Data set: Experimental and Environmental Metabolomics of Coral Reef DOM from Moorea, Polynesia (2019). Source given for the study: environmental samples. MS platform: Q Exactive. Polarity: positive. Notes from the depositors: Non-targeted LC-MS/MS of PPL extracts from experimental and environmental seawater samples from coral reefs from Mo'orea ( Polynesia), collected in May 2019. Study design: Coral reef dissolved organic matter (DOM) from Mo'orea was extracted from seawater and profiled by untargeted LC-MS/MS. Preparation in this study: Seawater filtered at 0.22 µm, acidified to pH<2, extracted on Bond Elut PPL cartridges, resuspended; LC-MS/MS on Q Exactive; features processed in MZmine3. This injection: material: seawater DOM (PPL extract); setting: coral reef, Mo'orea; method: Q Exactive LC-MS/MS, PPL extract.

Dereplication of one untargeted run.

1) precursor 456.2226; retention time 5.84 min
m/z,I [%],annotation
403.1758,100,C22H27O7+ (2 H2O + NH3 lost)
421.1480,97,
421.1884,90,
375.1429,67,C20H23O7+ (C2H11NO2 lost)
357.1703,62,C21H25O5+ (CH9NO4 lost)
375.1814,61,C21H27O6+ (CH7NO3 lost)
393.1500,59,
385.1652,50,C22H25O6+ (H9NO3 lost)
403.1359,48,
439.1485,45,
What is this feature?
Ion C22H34NO9+, likely [M+NH4]+ of C22H30O9; structure open.

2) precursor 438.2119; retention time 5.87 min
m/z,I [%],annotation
403.1763,100,C22H27O7+ (H2O + NH3 lost)
385.1649,74,C22H25O6+ (2 H2O + NH3 lost)
357.1701,62,C21H25O5+ (CH7NO3 lost)
421.1944,61,
117.0546,53,C5H9O3+
403.1361,45,
339.1595,39,C21H23O4+ (CH9NO4 lost)
375.1811,38,C21H27O6+ (CH5NO2 lost)
421.1448,35,
89.0598,33,C4H9O2+
What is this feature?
Ion C22H32NO8+, likely [M+NH4]+ of C22H28O8; structure open.

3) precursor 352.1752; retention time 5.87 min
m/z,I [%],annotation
317.1384,100,C18H21O5+ (H2O + NH3 lost)
335.1490,99,C18H23O6+ (NH3 lost)
197.0961,86,
271.1331,81,C17H19O3+ (CH7NO3 lost)
289.1438,50,C17H21O4+ (CH5NO2 lost)
352.1763,39,precursor
225.1274,33,C16H17O+ (C2H9NO5 lost)
299.1279,32,C18H19O4+ (2 H2O + NH3 lost)
317.1749,26,
261.1850,26,C17H25O2+ (CHNO4 lost)
What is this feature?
Ion formula C18H26NO6+; adduct and structure open.
